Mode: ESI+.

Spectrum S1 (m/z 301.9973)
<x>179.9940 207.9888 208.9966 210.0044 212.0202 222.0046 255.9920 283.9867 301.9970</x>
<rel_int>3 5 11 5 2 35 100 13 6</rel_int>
<ann>"" "C9H6NOS2+" "C9H7NOS2+•" "C9H8NOS2+" "" "C10H8NOS2+" "C10H10NOS3+" "C11H10NO2S3+" "C11H12NO3S3+ precursor"</ann>
Result: Ion C11H12NO3S3+, likely [M+H]+ of C11H11NO3S3; structure open. Retention time: 3.6 min.

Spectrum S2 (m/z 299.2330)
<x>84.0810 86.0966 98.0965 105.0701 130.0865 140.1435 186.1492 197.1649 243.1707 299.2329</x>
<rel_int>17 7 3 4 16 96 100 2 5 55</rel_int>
<ann>"C5H10N+" "C5H12N+" "" "C8H9+" "C6H12NO2+" "C9H18N+" "C10H20NO2+" "" "C12H23N2O3+" "C16H31N2O3+ precursor"</ann>
Result: Ion C16H31N2O3+; neutral C16H30N2O3, RDBE 3; structure open. Retention time: 3.7 min.

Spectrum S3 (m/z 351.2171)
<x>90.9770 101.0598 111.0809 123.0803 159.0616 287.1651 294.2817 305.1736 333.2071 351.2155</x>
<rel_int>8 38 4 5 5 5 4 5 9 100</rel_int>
<ann>"" "C5H9O2+" "C7H11O+" "C8H11O+" "" "C18H23O3+" "" "C18H25O4+" "C20H29O4+" "C20H31O5+ precursor"</ann>
Result: Ion formula C20H31O5+; adduct and structure open. Retention time: 3.5 min.

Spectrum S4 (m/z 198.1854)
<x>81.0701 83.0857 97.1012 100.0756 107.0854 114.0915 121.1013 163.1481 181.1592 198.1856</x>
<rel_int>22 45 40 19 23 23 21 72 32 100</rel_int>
<ann>"C6H9+" "C6H11+" "C7H13+" "C5H10NO+" "C8H11+" "C6H12NO+" "C9H13+" "C12H19+" "C12H21O+" "C12H24NO+ precursor"</ann>
Result: Ion formula C12H24NO+; adduct and structure open. Retention time: 3.7 min.

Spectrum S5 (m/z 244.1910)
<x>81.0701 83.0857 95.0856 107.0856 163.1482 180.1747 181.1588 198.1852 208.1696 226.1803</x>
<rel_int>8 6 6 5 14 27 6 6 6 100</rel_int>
<ann>"C6H9+" "C6H11+" "C7H11+" "C8H11+" "C12H19+" "C12H22N+" "C12H21O+" "C12H24NO+" "C13H22NO+" "C13H24NO2+"</ann>
Result: Ion C13H26NO3+, likely [M+H]+ of C13H25NO3; structure open. Retention time: 3.7 min.
Structure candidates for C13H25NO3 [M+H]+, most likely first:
13-amino-13-oxotridecanoic acid, NC(=O)CCCCCCCCCCCC(=O)O (in silico) 0.21
something else 0.79

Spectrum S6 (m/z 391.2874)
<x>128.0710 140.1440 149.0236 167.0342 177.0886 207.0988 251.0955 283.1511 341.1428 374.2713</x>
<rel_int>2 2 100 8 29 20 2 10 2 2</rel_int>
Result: Unknown. Retention time: 3.5 min.

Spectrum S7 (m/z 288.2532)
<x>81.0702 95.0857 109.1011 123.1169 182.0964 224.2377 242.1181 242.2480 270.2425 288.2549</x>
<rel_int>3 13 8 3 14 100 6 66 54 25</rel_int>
<ann>"C6H9+" "C7H11+" "C8H13+" "C9H15+" "" "C15H30N+" "" "C15H32NO+" "C16H32NO2+" "C16H34NO3+ precursor"</ann>
Result: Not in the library, but it fragments like *NC(CO)C(=O)O with * = one 18:1 alkyl chain offset by -68.0626 = -C5H8. So [M+H]+ of C16H33NO3. The scaffold is a hypothesis. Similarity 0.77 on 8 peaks. Retention time: 3.6 min.

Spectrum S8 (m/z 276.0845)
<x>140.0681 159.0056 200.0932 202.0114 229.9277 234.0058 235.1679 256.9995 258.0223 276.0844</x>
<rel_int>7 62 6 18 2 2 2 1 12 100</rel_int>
<ann>"C5H11NNaO2+" "C7H4NaO3+" "" "C8H5NNaO4+" "" "" "" "" "" "C12H15NNaO5+ precursor"</ann>
Result: Ion C12H15NNaO5+, likely [M+Na]+ of C12H15NO5; structure open. Retention time: 3.5 min.
Structure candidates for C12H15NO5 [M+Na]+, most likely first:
2-[(2,4-dihydroxybenzoyl)amino]-3-methylbutanoic acid, CC(C)C(NC(=O)c1ccc(O)cc1O)C(=O)O 0.13
something else 0.87

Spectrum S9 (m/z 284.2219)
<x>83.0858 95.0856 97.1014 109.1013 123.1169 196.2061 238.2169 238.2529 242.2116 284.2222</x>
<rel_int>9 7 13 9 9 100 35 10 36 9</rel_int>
<ann>"C6H11+" "C7H11+" "C7H13+" "C8H13+" "C9H15+" "C13H26N+" "C15H28NO+" "" "C14H28NO2+" "C16H30NO3+ precursor"</ann>
Result: Ion C16H30NO3+, likely [M+H]+ of C16H29NO3; structure open. Class: Carboxylic acids and derivatives. Retention time: 3.8 min.
Structure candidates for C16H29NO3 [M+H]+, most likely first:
CCCCC=CCCCCCCC(NC(C)=O)C(=O)O (in silico) 0.14
something else 0.86

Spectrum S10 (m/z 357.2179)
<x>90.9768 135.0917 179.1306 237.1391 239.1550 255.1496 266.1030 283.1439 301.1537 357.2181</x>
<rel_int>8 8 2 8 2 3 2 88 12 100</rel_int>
<ann>"" "C8H11N2+" "" "C16H17N2+" "" "" "" "C17H19N2O2+" "C17H21N2O3+" "C21H29N2O3+ precursor"</ann>
Result: Ion C21H29N2O3+, likely [M+H]+ of C21H28N2O3; structure open. Retention time: 3.7 min.

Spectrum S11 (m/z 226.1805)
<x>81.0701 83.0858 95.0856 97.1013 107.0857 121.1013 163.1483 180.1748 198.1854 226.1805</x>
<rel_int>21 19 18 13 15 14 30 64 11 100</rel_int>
<ann>"C6H9+" "C6H11+" "C7H11+" "C7H13+" "C8H11+" "C9H13+" "C12H19+" "C12H22N+" "" "C13H24NO2+ precursor"</ann>
Result: Level 3: related to the [M+H-H2O]+ ion of Brassylic acid, O=C(O)CCCCCCCCCCCC(=O)O, with +HN -O (-0.9840 Da). Ion formula C13H24NO2+. Probably O replaced by NH (such as acid to amide); the site is not known. The scaffold is a hypothesis. Co-elutes with S5, which gives this ion as a fragment: possibly formed in the source. Retention time: 3.7 min.

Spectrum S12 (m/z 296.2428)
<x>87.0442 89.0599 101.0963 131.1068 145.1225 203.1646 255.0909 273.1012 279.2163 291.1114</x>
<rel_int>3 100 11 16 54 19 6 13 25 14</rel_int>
<ann>"" "C4H9O2+" "C6H13O+" "C7H15O2+" "C8H17O2+" "C11H23O3+" "" "" "C14H31O5+" ""</ann>
Result: Ion C14H34NO5+, likely [M+NH4]+ of C14H30O5; structure open. Retention time: 3.6 min.

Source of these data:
Sample origin: Amycolatopsis
Instrument: Q-Exactive
Preparation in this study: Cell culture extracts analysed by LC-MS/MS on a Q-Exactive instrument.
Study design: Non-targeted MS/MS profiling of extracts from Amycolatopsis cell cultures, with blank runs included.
Material: cell culture extract
Method: Q-Exactive LC-MS/MS
Data set: Amycolatopsis Extracts
Accession: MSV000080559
